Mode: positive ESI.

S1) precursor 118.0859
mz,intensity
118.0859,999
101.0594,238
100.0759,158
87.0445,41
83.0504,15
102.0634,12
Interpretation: The ion is C5H12NO2+. Confidence 1.00. Retention 0.3 min.
Fragment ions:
- 87.0445: C4H7O2+ (CH5N lost)
- 100.0759: C5H10NO+ (H2O lost)
- 101.0594: C5H9O2+ (NH3 lost)
- 118.0859: C5H12NO2+ precursor

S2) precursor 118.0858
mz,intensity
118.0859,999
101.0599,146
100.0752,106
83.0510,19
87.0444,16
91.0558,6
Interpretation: The ion is C5H12NO2+. Confidence 1.00. Retention 0.3 min.
Fragment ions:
- 87.0444: C4H7O2+ (CH5N lost)
- 100.0752: C5H10NO+ (H2O lost)
- 101.0599: C5H9O2+ (NH3 lost)
- 118.0859: C5H12NO2+ precursor

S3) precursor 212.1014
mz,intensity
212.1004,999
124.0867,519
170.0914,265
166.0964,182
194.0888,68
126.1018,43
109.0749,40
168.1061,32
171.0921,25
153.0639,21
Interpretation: Formula C9H13N3O3, ion [M+H]+. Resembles N-Acetyl-3-methylhistidine (CC(=O)NC(Cc1cncn1C)C(=O)O) but not peak for peak; possibly an isomer. Belongs to Organic acids and derivatives > Carboxylic acids and derivatives. Retention 0.3 min.
Fragment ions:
- 109.0749: C6H9N2+
- 124.0867: C6H10N3+ (C3H4O3 lost)
- 126.1018: C6H12N3+ (C3H2O3 lost)
- 166.0964: C8H12N3O+ (CH2O2 lost)
- 170.0914: C7H12N3O2+ (C2H2O lost)
- 212.1004: C9H14N3O3+ precursor

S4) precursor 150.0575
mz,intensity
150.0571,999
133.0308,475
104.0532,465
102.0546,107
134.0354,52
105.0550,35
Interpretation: Best structure, with high confidence: Methionine, CSCCC(N)C(=O)O (C5H11NO2S, [M+H]+). Class: Carboxylic acids and derivatives. Confidence 0.91. Retention 0.3 min.
Ranked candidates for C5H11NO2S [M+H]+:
- Methionine, CSCCC(N)C(=O)O 91%
- not listed 9%
Fragment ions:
- 102.0546: C4H8NO2+ (CH4S lost)
- 104.0532: C4H10NS+ (CH2O2 lost)
- 133.0308: C5H9O2S+ (NH3 lost)
- 150.0571: C5H12NO2S+ precursor

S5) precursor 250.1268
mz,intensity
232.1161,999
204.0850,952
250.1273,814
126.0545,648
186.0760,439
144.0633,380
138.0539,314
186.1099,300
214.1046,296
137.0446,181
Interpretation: Likely formula C10H19NO6 ([M+H]+, ion C10H20NO6+). Confidence 0.91. Retention 0.3 min.
Fragment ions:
- 126.0545: C6H8NO2+
- 137.0446: C4H9O5+
- 138.0539: C7H8NO2+
- 186.0760: C8H12NO4+ (C2H8O2 lost)
- 204.0850: C8H14NO5+ (C2H6O lost)
- 232.1161: C10H18NO5+ (H2O lost)
- 250.1273: C10H20NO6+ precursor

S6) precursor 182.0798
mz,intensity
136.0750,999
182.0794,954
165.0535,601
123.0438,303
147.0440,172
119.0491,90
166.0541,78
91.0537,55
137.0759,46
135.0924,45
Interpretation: Neutral formula C9H11NO3 ([M+H]+); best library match Tyrosine, SMILES NC(Cc1ccc(O)cc1)C(=O)O. Stereochemistry is not determined. Belongs to Organic acids and derivatives / Carboxylic acids and derivatives. Retention 0.3 min.
Fragment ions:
- 91.0537: C7H7+ (C2H5NO3 lost)
- 119.0491: C8H7O+ (CH5NO2 lost)
- 123.0438: C7H7O2+ (C2H5NO lost)
- 136.0750: C8H10NO+ (CH2O2 lost)
- 147.0440: C9H7O2+ (H2O + NH3 lost)
- 165.0535: C9H9O3+ (NH3 lost)
- 182.0794: C9H12NO3+ precursor

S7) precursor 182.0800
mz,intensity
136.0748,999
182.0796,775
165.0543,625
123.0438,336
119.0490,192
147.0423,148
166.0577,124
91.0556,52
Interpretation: [M+H]+, C9H11NO3, NC(Cc1ccc(O)cc1)C(=O)O, Tyrosine [level 2]. Retention 0.4 min.
Fragment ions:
- 119.0490: C8H7O+ (CH5NO2 lost)
- 123.0438: C7H7O2+ (C2H5NO lost)
- 136.0748: C8H10NO+ (CH2O2 lost)
- 147.0423: C9H7O2+ (H2O + NH3 lost)
- 165.0543: C9H9O3+ (NH3 lost)
- 182.0796: C9H12NO3+ precursor

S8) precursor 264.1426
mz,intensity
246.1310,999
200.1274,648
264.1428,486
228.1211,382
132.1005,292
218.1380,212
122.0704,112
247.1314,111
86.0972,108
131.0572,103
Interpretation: Likely formula C11H21NO6 ([M+H]+, ion C11H22NO6+). Class: Carboxylic acids and derivatives. Confidence 0.96. Retention 0.4 min.
Ranked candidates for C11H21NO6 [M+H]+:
- CC(C)CC(NCC(=O)C(O)C(O)CO)C(=O)O 19%
- CC(C)CC(NCC1(O)OCC(O)C1O)C(=O)O (in silico) 11%
- CCC(C)C(NCC(=O)C(O)C(O)CO)C(=O)O 4%
- not listed 66%
Fragment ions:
- 86.0972: C5H12N+
- 132.1005: C6H14NO2+
- 200.1274: C10H18NO3+ (CH2O2 + H2O lost)
- 218.1380: C10H20NO4+ (CH2O2 lost)
- 228.1211: C11H18NO4+ (2 H2O lost)
- 246.1310: C11H20NO5+ (H2O lost)
- 264.1428: C11H22NO6+ precursor

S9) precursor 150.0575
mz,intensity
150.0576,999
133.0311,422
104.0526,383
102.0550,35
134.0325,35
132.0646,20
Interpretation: Best structure, with high confidence: Methionine, CSCCC(N)C(=O)O (C5H11NO2S, [M+H]+). Class: Carboxylic acids and derivatives. Confidence 0.90. Retention 0.4 min.
Ranked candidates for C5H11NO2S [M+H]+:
- Methionine, CSCCC(N)C(=O)O 90%
- not listed 10%
Fragment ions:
- 102.0550: C4H8NO2+ (CH4S lost)
- 104.0526: C4H10NS+ (CH2O2 lost)
- 133.0311: C5H9O2S+ (NH3 lost)
- 150.0576: C5H12NO2S+ precursor

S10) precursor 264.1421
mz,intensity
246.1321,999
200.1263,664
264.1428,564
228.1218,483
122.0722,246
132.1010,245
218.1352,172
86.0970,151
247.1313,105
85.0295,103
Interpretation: Likely formula C11H21NO6 ([M+H]+, ion C11H22NO6+). Confidence 0.97. Retention 0.4 min.
Ranked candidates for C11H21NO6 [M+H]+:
- CC(C)CC(NCC(=O)C(O)C(O)CO)C(=O)O 19%
- CC(C)CC(NCC1(O)OCC(O)C1O)C(=O)O (in silico) 6%
- not listed 75%
Fragment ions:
- 86.0970: C5H12N+
- 132.1010: C6H14NO2+
- 200.1263: C10H18NO3+ (CH2O2 + H2O lost)
- 228.1218: C11H18NO4+ (2 H2O lost)
- 246.1321: C11H20NO5+ (H2O lost)
- 264.1428: C11H22NO6+ precursor

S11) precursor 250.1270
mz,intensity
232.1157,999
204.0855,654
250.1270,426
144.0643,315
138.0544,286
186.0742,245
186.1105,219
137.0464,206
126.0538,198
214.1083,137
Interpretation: Likely formula C10H19NO6 ([M+H]+, ion C10H20NO6+). Confidence 0.83. Retention 0.4 min.
Ranked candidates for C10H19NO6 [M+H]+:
- CCCC(=O)NC1C(O)OC(CO)C(O)C1O 18%
- CCOC1OC(CO)C(O)C(O)C1NC(C)=O 5%
- CC(C)C(=O)NC1C(O)OC(CO)C(O)C1O (in silico) 5%
- not listed 72%
Fragment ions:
- 126.0538: C6H8NO2+
- 138.0544: C7H8NO2+
- 144.0643: C6H10NO3+
- 186.0742: C8H12NO4+ (C2H8O2 lost)
- 186.1105: C9H16NO3+ (CH2O2 + H2O lost)
- 204.0855: C8H14NO5+ (C2H6O lost)
- 214.1083: C10H16NO4+ (2 H2O lost)
- 232.1157: C10H18NO5+ (H2O lost)
- 250.1270: C10H20NO6+ precursor

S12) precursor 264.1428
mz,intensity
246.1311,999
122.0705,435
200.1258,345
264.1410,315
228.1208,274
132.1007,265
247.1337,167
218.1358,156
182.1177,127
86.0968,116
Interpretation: Likely formula C11H21NO6 ([M+H]+, ion C11H22NO6+). Class: Carboxylic acids and derivatives. Confidence 0.95. Retention 0.4 min.
Ranked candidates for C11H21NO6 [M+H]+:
- CC(C)CC(NCC(=O)C(O)C(O)CO)C(=O)O 19%
- CC(C)CC(NCC1(O)OCC(O)C1O)C(=O)O (in silico) 6%
- not listed 75%
Fragment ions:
- 86.0968: C5H12N+
- 132.1007: C6H14NO2+
- 182.1177: C10H16NO2+ (CH6O4 lost)
- 200.1258: C10H18NO3+ (CH2O2 + H2O lost)
- 228.1208: C11H18NO4+ (2 H2O lost)
- 246.1311: C11H20NO5+ (H2O lost)
- 264.1410: C11H22NO6+ precursor

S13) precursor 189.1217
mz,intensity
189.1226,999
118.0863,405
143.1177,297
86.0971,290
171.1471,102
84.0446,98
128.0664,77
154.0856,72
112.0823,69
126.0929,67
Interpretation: Likely formula C8H16N2O3 ([M+H]+, ion C8H17N2O3+). Class: Carboxylic acids and derivatives. Confidence 0.96. Retention 0.4 min.
Fragment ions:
- 84.0446: C4H6NO+
- 86.0971: C5H12N+
- 118.0863: C5H12NO2+ (C3H5NO lost)
- 143.1177: C7H15N2O+ (CH2O2 lost)
- 154.0856: C8H12NO2+ (H2O + NH3 lost)
- 189.1226: C8H17N2O3+ precursor

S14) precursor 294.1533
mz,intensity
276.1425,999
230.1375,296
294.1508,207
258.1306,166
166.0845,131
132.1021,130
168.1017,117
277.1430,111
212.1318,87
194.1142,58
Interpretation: Likely formula C12H23NO7 ([M+H]+, ion C12H24NO7+). Confidence 0.98. Retention 0.4 min.
Ranked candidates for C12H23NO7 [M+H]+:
- CC(C)CC(NC(C=O)C(O)C(O)C(O)CO)C(=O)O 20%
- CCC(C)C(NC(C=O)C(O)C(O)C(O)CO)C(=O)O (in silico) 4%
- CCC(C)C(N)C(=O)OC(C=O)C(O)C(O)C(O)CO 3%
- not listed 73%
Fragment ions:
- 132.1021: C6H14NO2+
- 166.0845: C9H12NO2+
- 168.1017: C9H14NO2+
- 230.1375: C11H20NO4+ (CH2O2 + H2O lost)
- 258.1306: C12H20NO5+ (2 H2O lost)
- 276.1425: C12H22NO6+ (H2O lost)
- 294.1508: C12H24NO7+ precursor

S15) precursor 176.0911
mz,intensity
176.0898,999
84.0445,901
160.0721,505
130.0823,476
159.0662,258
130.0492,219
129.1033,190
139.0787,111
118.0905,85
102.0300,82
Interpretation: Likely formula C7H13NO4 ([M+H]+, ion C7H14NO4+). Class: Carboxylic acids and derivatives. Confidence 0.99. Retention 0.5 min.
Ranked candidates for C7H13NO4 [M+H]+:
- Poly(gamma-ethyl L-glutamate), CCOC(=O)CCC(N)C(=O)O 44%
- dimethyl 2-aminopentanedioate, COC(=O)CCC(N)C(=O)OC 6%
- not listed 50%
Fragment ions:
- 84.0445: C4H6NO+ (C3H8O3 lost)
- 130.0492: C5H8NO3+ (C2H6O lost)
- 176.0898: C7H14NO4+ precursor

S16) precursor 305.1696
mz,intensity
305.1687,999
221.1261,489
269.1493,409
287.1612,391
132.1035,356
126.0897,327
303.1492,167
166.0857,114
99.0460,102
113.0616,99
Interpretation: The ion is C13H25N2O6+. Another ion of the same compound would help confirm this. Confidence 0.92. Retention 0.6 min.
Fragment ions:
- 126.0897: C7H12NO+
- 166.0857: C9H12NO2+
- 221.1261: C12H17N2O2+ (CH8O4 lost)
- 269.1493: C13H21N2O4+ (2 H2O lost)
- 287.1612: C13H23N2O5+ (H2O lost)
- 305.1687: C13H25N2O6+ precursor

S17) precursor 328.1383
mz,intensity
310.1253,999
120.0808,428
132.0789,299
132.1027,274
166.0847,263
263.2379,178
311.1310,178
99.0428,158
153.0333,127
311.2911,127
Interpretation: Tentative composition C15H22NO7+. Confidence 0.60. Retention 0.6 min.
Fragment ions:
- 99.0428: C5H7O2+
- 120.0808: C8H10N+
- 132.1027: C6H14NO2+
- 166.0847: C9H12NO2+
- 310.1253: C15H20NO6+ (H2O lost)

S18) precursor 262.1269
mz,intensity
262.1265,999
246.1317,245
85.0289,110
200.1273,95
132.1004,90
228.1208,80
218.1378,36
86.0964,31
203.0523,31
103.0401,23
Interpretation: acylcarnitine; CAR 4:1;O2; C11H19NO6; [M+H]+. The places of the oxygens and of any double bond are not determined. Retention 0.6 min.
Fragment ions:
- 85.0289: C4H5O2+
- 86.0964: C5H12N+
- 132.1004: C6H14NO2+
- 200.1273: C10H18NO3+ (CH2O3 lost)
- 218.1378: C10H20NO4+ (CO2 lost)
- 262.1265: C11H20NO6+ precursor

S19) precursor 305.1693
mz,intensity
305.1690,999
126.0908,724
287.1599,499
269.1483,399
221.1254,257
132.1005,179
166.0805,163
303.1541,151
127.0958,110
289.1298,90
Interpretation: The ion is C13H25N2O6+. Another ion of the same compound would help confirm this. Confidence 0.93. Retention 0.6 min.
Fragment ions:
- 126.0908: C7H12NO+
- 132.1005: C6H14NO2+
- 269.1483: C13H21N2O4+ (2 H2O lost)
- 287.1599: C13H23N2O5+ (H2O lost)
- 305.1690: C13H25N2O6+ precursor

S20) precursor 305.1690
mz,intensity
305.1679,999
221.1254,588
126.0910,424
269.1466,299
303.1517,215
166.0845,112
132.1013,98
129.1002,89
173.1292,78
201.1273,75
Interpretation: The ion is C13H25N2O6+. Another ion of the same compound would help confirm this. Confidence 0.95. Retention 0.6 min.
Fragment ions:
- 126.0910: C7H12NO+
- 132.1013: C6H14NO2+
- 166.0845: C9H12NO2+
- 173.1292: C8H17N2O2+
- 269.1466: C13H21N2O4+ (2 H2O lost)
- 305.1679: C13H25N2O6+ precursor

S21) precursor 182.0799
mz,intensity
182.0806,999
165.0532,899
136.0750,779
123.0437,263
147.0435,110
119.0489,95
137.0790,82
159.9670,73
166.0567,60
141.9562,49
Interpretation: [M+H]+ of Tyrosine (C9H11NO3); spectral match. NC(Cc1ccc(O)cc1)C(=O)O. (Organic acids and derivatives / Carboxylic acids and derivatives). Retention 0.6 min.
Fragment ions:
- 119.0489: C8H7O+ (CH5NO2 lost)
- 123.0437: C7H7O2+ (C2H5NO lost)
- 136.0750: C8H10NO+ (CH2O2 lost)
- 147.0435: C9H7O2+ (H2O + NH3 lost)
- 165.0532: C9H9O3+ (NH3 lost)
- 182.0806: C9H12NO3+ precursor

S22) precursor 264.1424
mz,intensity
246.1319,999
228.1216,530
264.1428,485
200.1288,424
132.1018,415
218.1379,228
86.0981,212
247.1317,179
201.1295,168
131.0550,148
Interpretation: Likely formula C11H21NO6 ([M+H]+, ion C11H22NO6+). Class: Carboxylic acids and derivatives. Confidence 0.96. Retention 0.6 min.
Ranked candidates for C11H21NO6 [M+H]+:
- CC(C)CC(NCC(=O)C(O)C(O)CO)C(=O)O 19%
- CC(C)CC(NCC1(O)OCC(O)C1O)C(=O)O (in silico) 6%
- not listed 75%
Fragment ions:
- 132.1018: C6H14NO2+
- 200.1288: C10H18NO3+ (CH2O2 + H2O lost)
- 218.1379: C10H20NO4+ (CH2O2 lost)
- 228.1216: C11H18NO4+ (2 H2O lost)
- 246.1319: C11H20NO5+ (H2O lost)
- 264.1428: C11H22NO6+ precursor

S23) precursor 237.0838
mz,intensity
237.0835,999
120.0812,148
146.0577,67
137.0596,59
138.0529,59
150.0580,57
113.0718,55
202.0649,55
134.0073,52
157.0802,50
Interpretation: Likely formula C9H14N2O4 ([M+Na]+, ion C9H14N2NaO4+). Class: Diazines. Another ion of the same compound would help confirm this. Confidence 0.93. Retention 0.6 min.
Fragment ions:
- 113.0718: C5H9N2O+
- 120.0812: C8H10N+
- 137.0596: C8H9O2+
- 138.0529: C5H9NNaO2+ (C4H5NO2 lost)
- 146.0577: C7H9NNaO+ (C2H5NO3 lost)
- 237.0835: C9H14N2NaO4+ precursor

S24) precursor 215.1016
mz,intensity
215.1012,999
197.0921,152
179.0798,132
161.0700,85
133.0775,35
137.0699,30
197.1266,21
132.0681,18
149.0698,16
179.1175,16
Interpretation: The ion is C9H15N2O4+. Class: Diazines. Confidence 1.00. Retention 0.7 min.
Fragment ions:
- 137.0699: C7H9N2O+ (C2H6O3 lost)
- 149.0698: C8H9N2O+ (CH6O3 lost)
- 161.0700: C9H9N2O+ (3 H2O lost)
- 179.0798: C9H11N2O2+ (2 H2O lost)
- 197.0921: C9H13N2O3+ (H2O lost)
- 215.1012: C9H15N2O4+ precursor

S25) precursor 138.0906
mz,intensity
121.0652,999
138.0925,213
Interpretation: The ion is C8H12NO+. Confidence 0.99. Retention 0.7 min.
Fragment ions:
- 121.0652: C8H9O+ (NH3 lost)

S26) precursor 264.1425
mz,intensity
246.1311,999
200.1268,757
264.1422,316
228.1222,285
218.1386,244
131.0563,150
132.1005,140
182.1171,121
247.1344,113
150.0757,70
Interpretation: Likely formula C11H21NO6 ([M+H]+, ion C11H22NO6+). Class: Carboxylic acids and derivatives. Confidence 0.96. Retention 0.7 min.
Ranked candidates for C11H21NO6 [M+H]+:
- CC(C)CC(NCC(=O)C(O)C(O)CO)C(=O)O 19%
- CC(C)CC(NCC1(O)OCC(O)C1O)C(=O)O (in silico) 11%
- CCC(C)C(NCC(=O)C(O)C(O)CO)C(=O)O 4%
- not listed 66%
Fragment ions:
- 132.1005: C6H14NO2+
- 150.0757: C5H12NO4+
- 182.1171: C10H16NO2+ (CH6O4 lost)
- 200.1268: C10H18NO3+ (CH2O2 + H2O lost)
- 218.1386: C10H20NO4+ (CH2O2 lost)
- 228.1222: C11H18NO4+ (2 H2O lost)
- 246.1311: C11H20NO5+ (H2O lost)
- 264.1422: C11H22NO6+ precursor

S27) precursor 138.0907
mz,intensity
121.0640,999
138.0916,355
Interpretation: The ion is C8H12NO+. Confidence 0.99. Retention 0.7 min.
Fragment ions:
- 121.0640: C8H9O+ (NH3 lost)
- 138.0916: C8H12NO+ precursor

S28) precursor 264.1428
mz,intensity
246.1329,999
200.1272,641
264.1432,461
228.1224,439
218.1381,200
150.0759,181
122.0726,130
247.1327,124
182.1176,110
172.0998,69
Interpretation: Likely formula C11H21NO6 ([M+H]+, ion C11H22NO6+). Confidence 0.96. Retention 0.7 min.
Ranked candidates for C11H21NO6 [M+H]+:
- CC(C)CC(NCC(=O)C(O)C(O)CO)C(=O)O 19%
- CC(C)CC(NCC1(O)OCC(O)C1O)C(=O)O (in silico) 11%
- CCC(C)C(NCC(=O)C(O)C(O)CO)C(=O)O 4%
- not listed 66%
Fragment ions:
- 150.0759: C5H12NO4+
- 182.1176: C10H16NO2+ (CH6O4 lost)
- 200.1272: C10H18NO3+ (CH2O2 + H2O lost)
- 218.1381: C10H20NO4+ (CH2O2 lost)
- 228.1224: C11H18NO4+ (2 H2O lost)
- 246.1329: C11H20NO5+ (H2O lost)
- 264.1432: C11H22NO6+ precursor

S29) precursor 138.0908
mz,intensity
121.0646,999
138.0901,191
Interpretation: The ion is C8H12NO+. Confidence 1.00. Retention 0.7 min.
Fragment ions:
- 121.0646: C8H9O+ (NH3 lost)
- 138.0901: C8H12NO+ precursor

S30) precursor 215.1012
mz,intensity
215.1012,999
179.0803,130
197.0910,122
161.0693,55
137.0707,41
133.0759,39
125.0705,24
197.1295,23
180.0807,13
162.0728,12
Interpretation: Likely formula C9H14N2O4 ([M+H]+, ion C9H15N2O4+). Confidence 0.94. Retention 0.7 min.
Fragment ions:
- 125.0705: C6H9N2O+ (C3H6O3 lost)
- 133.0759: C8H9N2+ (CH6O4 lost)
- 137.0707: C7H9N2O+ (C2H6O3 lost)
- 161.0693: C9H9N2O+ (3 H2O lost)
- 179.0803: C9H11N2O2+ (2 H2O lost)
- 197.0910: C9H13N2O3+ (H2O lost)
- 215.1012: C9H15N2O4+ precursor

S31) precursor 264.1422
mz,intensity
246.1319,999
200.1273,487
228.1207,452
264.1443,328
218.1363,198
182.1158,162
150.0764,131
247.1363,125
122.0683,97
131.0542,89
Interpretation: Likely formula C11H21NO6 ([M+H]+, ion C11H22NO6+). Class: Carboxylic acids and derivatives. Confidence 0.96. Retention 0.7 min.
Ranked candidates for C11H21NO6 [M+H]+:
- CC(C)CC(NCC(=O)C(O)C(O)CO)C(=O)O 19%
- CC(C)CC(NCC1(O)OCC(O)C1O)C(=O)O (in silico) 11%
- CCC(C)C(NCC(=O)C(O)C(O)CO)C(=O)O 4%
- not listed 66%
Fragment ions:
- 150.0764: C5H12NO4+
- 182.1158: C10H16NO2+ (CH6O4 lost)
- 200.1273: C10H18NO3+ (CH2O2 + H2O lost)
- 218.1363: C10H20NO4+ (CH2O2 lost)
- 228.1207: C11H18NO4+ (2 H2O lost)
- 246.1319: C11H20NO5+ (H2O lost)
- 264.1443: C11H22NO6+ precursor

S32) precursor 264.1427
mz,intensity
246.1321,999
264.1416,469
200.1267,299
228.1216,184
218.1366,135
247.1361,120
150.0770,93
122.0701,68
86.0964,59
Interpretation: Likely formula C11H21NO6 ([M+H]+, ion C11H22NO6+). Confidence 0.97. Retention 0.7 min.
Ranked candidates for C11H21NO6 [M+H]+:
- CC(C)CC(NCC(=O)C(O)C(O)CO)C(=O)O 19%
- CC(C)CC(NCC1(O)OCC(O)C1O)C(=O)O (in silico) 11%
- CCC(C)C(NCC(=O)C(O)C(O)CO)C(=O)O 4%
- not listed 66%
Fragment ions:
- 86.0964: C5H12N+
- 200.1267: C10H18NO3+ (CH2O2 + H2O lost)
- 218.1366: C10H20NO4+ (CH2O2 lost)
- 228.1216: C11H18NO4+ (2 H2O lost)
- 246.1321: C11H20NO5+ (H2O lost)
- 264.1416: C11H22NO6+ precursor

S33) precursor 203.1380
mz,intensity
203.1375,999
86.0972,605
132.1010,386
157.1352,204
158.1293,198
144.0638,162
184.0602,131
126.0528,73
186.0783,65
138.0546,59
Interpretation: Likely formula C9H18N2O3 ([M+H]+, ion C9H19N2O3+). Class: Carboxylic acids and derivatives. Confidence 0.97. Retention 0.9 min.
Ranked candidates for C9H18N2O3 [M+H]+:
- Ala-Leu, CC(C)CC(NC(=O)C(C)N)C(=O)O 34%
- Ala-Ile, CCC(C)C(NC(=O)C(C)N)C(=O)O 27%
- 2-(3-aminopropanoylamino)-3-methylpentanoic acid, CCC(C)C(NC(=O)CCN)C(=O)O 4%
- not listed 35%
Fragment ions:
- 86.0972: C5H12N+
- 132.1010: C6H14NO2+ (C3H5NO lost)
- 144.0638: C6H10NO3+ (C3H9N lost)
- 203.1375: C9H19N2O3+ precursor

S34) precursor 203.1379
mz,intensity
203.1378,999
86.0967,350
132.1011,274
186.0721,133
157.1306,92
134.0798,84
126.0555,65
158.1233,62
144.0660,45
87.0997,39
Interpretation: Likely formula C9H18N2O3 ([M+H]+, ion C9H19N2O3+). Class: Carboxylic acids and derivatives. Confidence 0.91. Retention 0.9 min.
Ranked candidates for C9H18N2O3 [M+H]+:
- Ala-Ile, CCC(C)C(NC(=O)C(C)N)C(=O)O 18%
- Ala-Leu, CC(C)CC(NC(=O)C(C)N)C(=O)O 18%
- H-Beta-Ala-Leu-OH, CC(C)CC(NC(=O)CCN)C(=O)O 14%
- not listed 50%
Fragment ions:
- 86.0967: C5H12N+
- 126.0555: C6H8NO2+ (C3H11NO lost)
- 132.1011: C6H14NO2+ (C3H5NO lost)
- 134.0798: C5H12NO3+ (C4H7N lost)
- 144.0660: C6H10NO3+ (C3H9N lost)
- 203.1378: C9H19N2O3+ precursor

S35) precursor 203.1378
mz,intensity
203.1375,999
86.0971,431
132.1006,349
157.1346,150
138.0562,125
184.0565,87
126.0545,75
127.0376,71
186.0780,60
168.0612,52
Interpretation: Likely formula C9H18N2O3 ([M+H]+, ion C9H19N2O3+). Class: Carboxylic acids and derivatives. Confidence 0.91. Retention 0.9 min.
Ranked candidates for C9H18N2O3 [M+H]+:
- Ala-Leu, CC(C)CC(NC(=O)C(C)N)C(=O)O 25%
- Ala-Ile, CCC(C)C(NC(=O)C(C)N)C(=O)O 22%
- H-Beta-Ala-Leu-OH, CC(C)CC(NC(=O)CCN)C(=O)O 6%
- not listed 47%
Fragment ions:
- 86.0971: C5H12N+
- 126.0545: C6H8NO2+ (C3H11NO lost)
- 132.1006: C6H14NO2+ (C3H5NO lost)
- 203.1375: C9H19N2O3+ precursor

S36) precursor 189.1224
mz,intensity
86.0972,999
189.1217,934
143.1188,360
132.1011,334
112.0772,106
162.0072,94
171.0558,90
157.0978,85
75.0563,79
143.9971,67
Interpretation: Likely formula C8H16N2O3 ([M+H]+, ion C8H17N2O3+). Class: Carboxylic acids and derivatives. Confidence 0.94. Retention 1.0 min.
Ranked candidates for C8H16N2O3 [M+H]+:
- Gly-Ile, CCC(C)C(NC(=O)CN)C(=O)O 21%
- Gly-Leu, CC(C)CC(NC(=O)CN)C(=O)O 8%
- not listed 71%
Fragment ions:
- 75.0563: C2H7N2O+
- 86.0972: C5H12N+
- 132.1011: C6H14NO2+ (C2H3NO lost)
- 157.0978: C7H13N2O2+ (CH4O lost)
- 189.1217: C8H17N2O3+ precursor

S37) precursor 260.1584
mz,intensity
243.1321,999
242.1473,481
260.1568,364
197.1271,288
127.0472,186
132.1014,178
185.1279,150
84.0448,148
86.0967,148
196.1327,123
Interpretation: The ion is C11H22N3O4+. Confidence 0.98. Retention 1.2 min.
Ranked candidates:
- Pyroglutamylleucine, CC(C)CC(NC(=O)C1CCC(=O)N1)C(=O)O as [M+NH4]+ 20%
- CC(C)CC(NC(=O)CCC(N)C(N)=O)C(=O)O as [M+H]+ (in silico) 5%
- not listed 75%
Fragment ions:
- 84.0448: C4H6NO+
- 86.0967: C5H12N+
- 132.1014: C6H14NO2+
- 185.1279: C9H17N2O2+ (C2H5NO2 lost)
- 197.1271: C10H17N2O2+ (CH5NO2 lost)
- 242.1473: C11H20N3O3+ (H2O lost)
- 243.1321: C11H19N2O4+ (NH3 lost)
- 260.1568: C11H22N3O4+ precursor

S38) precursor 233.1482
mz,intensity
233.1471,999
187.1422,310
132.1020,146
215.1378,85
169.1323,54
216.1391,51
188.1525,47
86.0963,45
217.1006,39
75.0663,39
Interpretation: Likely formula C10H20N2O4 ([M+H]+, ion C10H21N2O4+). Class: Carboxylic acids and derivatives. Confidence 0.82. Retention 1.3 min.
Ranked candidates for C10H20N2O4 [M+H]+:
- 2-[(3-amino-2-hydroxybutanoyl)amino]-4-methylpentanoic acid, CC(C)CC(NC(=O)C(O)C(C)N)C(=O)O 14%
- Threonylleucine, CC(C)CC(NC(=O)C(N)C(C)O)C(=O)O 4%
- not listed 82%
Fragment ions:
- 86.0963: C5H12N+
- 132.1020: C6H14NO2+
- 169.1323: C9H17N2O+ (CH2O2 + H2O lost)
- 187.1422: C9H19N2O2+ (CH2O2 lost)
- 215.1378: C10H19N2O3+ (H2O lost)
- 233.1471: C10H21N2O4+ precursor

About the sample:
Species: Mus musculus
Acquired on: maXis
This injection: material: feces; antibiotics: none; method: reverse phase C18, ESI positive, maXis Impact HD; time: 5 months; treatment: high-fat diet; strain: FVB; extract: ethanol-water (9:1); health: FVB, NASH driven HCC
Study: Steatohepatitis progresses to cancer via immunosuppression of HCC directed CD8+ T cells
